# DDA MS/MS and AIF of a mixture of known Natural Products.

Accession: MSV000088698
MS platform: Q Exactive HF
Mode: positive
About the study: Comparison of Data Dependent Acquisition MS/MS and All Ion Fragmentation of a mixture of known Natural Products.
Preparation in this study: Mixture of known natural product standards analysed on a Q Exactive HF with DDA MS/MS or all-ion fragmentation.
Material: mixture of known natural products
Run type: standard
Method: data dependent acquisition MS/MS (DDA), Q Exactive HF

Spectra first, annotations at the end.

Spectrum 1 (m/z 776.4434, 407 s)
109.065 : 999 = C7H9O+; 174.113 : 420 = C8H16NO3+; 83.050 : 251 = C5H7O+; 219.189 : 152;
88.076 : 109 = C4H10NO+; 127.076 : 102 = C7H11O2+; 201.114 : 89; 476.896 : 60;
132.103 : 50 = C6H14NO2+; 98.097 : 50 = C6H12N+
Spectrum 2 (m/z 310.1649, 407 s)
182.081 : 999 = C9H12NO3+ (C7H12O2 lost); 200.092 : 759 = C9H14NO4+ (C7H10O lost); 81.070 : 449 = C6H9+; 170.081 : 440 = C8H12NO3+ (C8H12O2 lost);
310.164 : 439 = C16H24NO5+ precursor; 122.060 : 372 = C7H8NO+ (C9H16O4 lost); 111.044 : 308 = C6H7O2+ (C10H17NO3 lost); 124.076 : 250 = C7H10NO+ (C9H14O4 lost);
218.235 : 250; 168.065 : 215 = C8H10NO3+ (C8H14O2 lost)
Spectrum 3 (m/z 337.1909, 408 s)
144.081 : 999 = C10H10N+ (C11H15NO2 lost); 93.070 : 256 = C7H9+; 337.190 : 128 = C21H25N2O2+ precursor; 305.165 : 124 = C20H21N2O+ (CH4O lost);
165.091 : 112 = C10H13O2+ (C11H12N2 lost); 219.188 : 71; 173.108 : 69 = C11H13N2+ (C10H12O2 lost); 170.096 : 65 = C12H12N+ (C9H13NO2 lost);
198.092 : 37
Spectrum 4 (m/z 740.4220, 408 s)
109.065 : 999 = C7H9O+; 174.113 : 384 = C8H16NO3+; 83.050 : 250 = C5H7O+; 217.266 : 207;
303.335 : 71; 88.076 : 69 = C4H10NO+; 201.112 : 54 = C10H17O4+; 57.034 : 50 = C3H5O+;
116.071 : 44 = C5H10NO2+; 132.103 : 44 = C6H14NO2+
Spectrum 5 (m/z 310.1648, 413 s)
182.081 : 999 = C9H12NO3+ (C7H12O2 lost); 200.092 : 625 = C9H14NO4+ (C7H10O lost); 310.165 : 405 = C16H24NO5+ precursor; 170.081 : 401 = C8H12NO3+ (C8H12O2 lost);
111.044 : 336 = C6H7O2+ (C10H17NO3 lost); 122.060 : 330 = C7H8NO+ (C9H16O4 lost); 81.070 : 270 = C6H9+; 124.076 : 250 = C7H10NO+ (C9H14O4 lost);
140.071 : 227 = C7H10NO2+ (C9H14O3 lost); 168.066 : 195 = C8H10NO3+ (C8H14O2 lost)
Spectrum 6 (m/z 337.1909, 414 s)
144.081 : 999 = C10H10N+ (C11H15NO2 lost); 93.070 : 233 = C7H9+; 305.165 : 188; 337.193 : 144 = C21H25N2O2+ precursor;
165.091 : 117 = C10H13O2+ (C11H12N2 lost); 173.108 : 72 = C11H13N2+ (C10H12O2 lost); 303.340 : 50; 133.065 : 43 = C9H9O+;
170.097 : 43; 303.306 : 36
Spectrum 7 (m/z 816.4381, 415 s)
109.065 : 999 = C7H9O+; 115.039 : 430 = C5H7O3+; 174.113 : 422 = C8H16NO3+; 83.050 : 282 = C5H7O+;
127.076 : 165 = C7H11O2+; 303.324 : 87; 98.097 : 86 = C6H12N+; 678.765 : 71;
367.019 : 70; 408.079 : 65
Spectrum 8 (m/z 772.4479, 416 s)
127.076 : 999 = C7H11O2+; 83.050 : 599 = C5H7O+; 174.113 : 131 = C8H16NO3+; 81.070 : 85 = C6H9+;
109.065 : 72 = C7H9O+
Spectrum 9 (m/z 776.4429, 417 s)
109.065 : 999 = C7H9O+; 174.113 : 463 = C8H16NO3+; 83.050 : 237 = C5H7O+; 88.076 : 96 = C4H10NO+;
201.112 : 84 = C10H17O4+; 156.102 : 74 = C8H14NO2+; 116.071 : 50 = C5H10NO2+; 81.070 : 50 = C6H9+;
132.102 : 49 = C6H14NO2+; 57.034 : 48 = C3H5O+
Spectrum 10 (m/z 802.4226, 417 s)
109.065 : 999 = C7H9O+; 174.113 : 474 = C8H16NO3+; 83.050 : 265 = C5H7O+; 127.076 : 146 = C7H11O2+;
101.024 : 70 = C4H5O3+; 88.076 : 63 = C4H10NO+; 219.015 : 59; 101.060 : 57 = C5H9O2+;
98.097 : 54 = C6H12N+; 156.102 : 49 = C8H14NO2+
Spectrum 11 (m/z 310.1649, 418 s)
182.081 : 999 = C9H12NO3+ (C7H12O2 lost); 200.092 : 731 = C9H14NO4+ (C7H10O lost); 310.164 : 394 = C16H24NO5+ precursor; 217.247 : 368;
111.045 : 315 = C6H7O2+ (C10H17NO3 lost); 170.081 : 307 = C8H12NO3+ (C8H12O2 lost); 81.071 : 303 = C6H9+; 122.060 : 248 = C7H8NO+ (C9H16O4 lost);
124.076 : 236 = C7H10NO+ (C9H14O4 lost); 142.086 : 226 = C7H12NO2+ (C9H12O3 lost)
Spectrum 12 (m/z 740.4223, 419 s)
109.065 : 999 = C7H9O+; 174.113 : 306 = C8H16NO3+; 83.050 : 213 = C5H7O+; 201.112 : 59 = C10H17O4+;
303.323 : 57; 88.076 : 41 = C4H10NO+; 57.034 : 34
Spectrum 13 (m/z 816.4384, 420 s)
109.065 : 999 = C7H9O+; 174.113 : 435 = C8H16NO3+; 115.039 : 365 = C5H7O3+; 83.050 : 214 = C5H7O+;
215.091 : 107 = C10H15O5+; 127.076 : 99 = C7H11O2+; 88.076 : 79 = C4H10NO+; 87.045 : 68 = C4H7O2+;
218.152 : 55; 156.102 : 53 = C8H14NO2+
Spectrum 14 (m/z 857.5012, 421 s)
174.113 : 999 = C8H16NO3+; 101.060 : 342 = C5H9O2+; 83.050 : 328 = C5H7O+; 156.102 : 279 = C8H14NO2+;
88.076 : 186 = C4H10NO+; 145.086 : 126 = C7H13O3+; 127.075 : 126 = C7H11O2+; 98.097 : 114 = C6H12N+;
116.071 : 83 = C5H10NO2+; 132.102 : 62 = C6H14NO2+
Spectrum 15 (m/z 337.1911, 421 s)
144.081 : 999 = C10H10N+ (C11H15NO2 lost); 93.070 : 215 = C7H9+; 337.191 : 120 = C21H25N2O2+ precursor; 165.091 : 118 = C10H13O2+ (C11H12N2 lost);
305.165 : 85 = C20H21N2O+ (CH4O lost); 219.199 : 66; 173.107 : 65 = C11H13N2+ (C10H12O2 lost); 170.095 : 38
Spectrum 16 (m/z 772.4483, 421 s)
127.076 : 999 = C7H11O2+; 83.050 : 655 = C5H7O+; 109.065 : 179 = C7H9O+; 174.112 : 140 = C8H16NO3+;
81.070 : 97 = C6H9+; 303.313 : 38; 116.071 : 34; 71.050 : 33
Spectrum 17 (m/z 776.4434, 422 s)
109.065 : 999 = C7H9O+; 174.112 : 408 = C8H16NO3+; 83.050 : 224 = C5H7O+; 201.112 : 110 = C10H17O4+;
88.076 : 85 = C4H10NO+; 303.327 : 78; 160.097 : 65 = C7H14NO3+; 98.097 : 63 = C6H12N+;
57.034 : 62 = C3H5O+; 81.071 : 44
Spectrum 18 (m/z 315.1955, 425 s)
285.185 : 999 = C19H25O2+ (CH2O lost); 171.055 : 900; 257.154 : 866 = C17H21O2+ (C3H6O lost); 297.185 : 802 = C20H25O2+ (H2O lost);
133.101 : 772 = C10H13+ (C10H14O3 lost); 121.101 : 674 = C9H13+ (C11H14O3 lost); 95.086 : 658 = C7H11+; 315.196 : 640 = C20H27O3+ precursor;
119.086 : 565 = C9H11+ (C11H16O3 lost); 107.086 : 497 = C8H11+
Spectrum 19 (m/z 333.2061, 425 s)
145.101 : 999 = C11H13+ (C9H16O4 lost); 147.117 : 985 = C11H15+ (C9H14O4 lost); 187.148 : 895 = C14H19+ (C6H10O4 lost); 175.148 : 758 = C13H19+ (C7H10O4 lost);
205.159 : 679 = C14H21O+ (C6H8O3 lost); 111.081 : 581 = C7H11O+; 119.086 : 470 = C9H11+; 257.154 : 403 = C17H21O2+ (C3H8O2 lost);
133.101 : 399 = C10H13+; 121.101 : 389 = C9H13+
Spectrum 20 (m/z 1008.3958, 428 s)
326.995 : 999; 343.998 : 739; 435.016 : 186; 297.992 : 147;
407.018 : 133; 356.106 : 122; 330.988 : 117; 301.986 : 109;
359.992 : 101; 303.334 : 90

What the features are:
1 (776.4434): Ion C38H66NO15+, likely [M+H]+ of C38H65NO15; structure open.
2 (310.1649): The ion is C16H24NO5+.
3 (337.1909): The ion is C21H25N2O2+.
4 (740.4220): Ion C38H62NO13+, likely [M+H]+ of C38H61NO13; structure open.
Ranked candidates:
0.12 CCC(=O)OC1C(C)OC(OC2C(C)OC(OC3C(CC=O)CC(C)=CC=CC=CCC(C)OC(=O)CC(O)C3OC)C(O)C2N(C)C)CC1(C)O as [M+H]+ (in silico)
0.04 Leucomycin A7, CCC(=O)OC1C(C)OC(OC2C(C)OC(OC3C(CC=O)CC(C)C(O)C=CC=CCC(C)OC(=O)CC(O)C3OC)C(O)C2N(C)C)CC1(C)O as [M+H-H2O]+
0.84 other
5 (310.1648): The ion is C16H24NO5+. Class: Carboxylic acids and derivatives.
6 (337.1909): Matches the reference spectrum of Catharanthine. Formula C21H24N2O2, ion [M+H]+, structure CCC1=CC2CN3CCc4c([nH]c5ccccc45)C(C(=O)OC)(C2)C13.
7 (816.4381): Ion C40H66NO16+, likely [M+H]+ of C40H65NO16; structure open.
Ranked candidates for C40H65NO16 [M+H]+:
0.07 COC1C(O)CC(=O)OC(C)CC=CC=CC(O)C(C)CC(CC=O)C1OC1OC(C)C(OC2CC(C)(O)C(OC(=O)CC(C)C(=O)O)C(C)O2)C(N(C)C)C1O (in silico)
0.05 Maridomycin V, CCC(=O)OC1CC(=O)OC(C)CC2OC2C=CC(O)C(C)CC(CC=O)C(OC2OC(C)C(OC3CC(C)(O)C(OC(C)=O)C(C)O3)C(N(C)C)C2O)C1OC
0.05 Maridomycin IV, CCC(=O)OC1C(C)OC(OC2C(C)OC(OC3C(CC=O)CC(C)C(O)C=CC4OC4CC(C)OC(=O)CC(OC(C)=O)C3OC)C(O)C2N(C)C)CC1(C)O
0.83 other
8 (772.4479): The ion is C39H66NO14+.
9 (776.4429): The ion is C38H66NO15+.
10 (802.4226): The ion is C39H64NO16+.
11 (310.1649): The ion is C16H24NO5+.
12 (740.4223): The ion is C38H62NO13+.
13 (816.4384): The ion is C40H66NO16+.
14 (857.5012): The ion is C43H73N2O15+. Class: Organooxygen compounds.
15 (337.1911): The ion is C21H25N2O2+.
16 (772.4483): The ion is C39H66NO14+.
17 (776.4434): The ion is C38H66NO15+.
18 (315.1955): The ion is C20H27O3+.
19 (333.2061): The ion is C20H29O4+.
20 (1008.3958): No annotation.
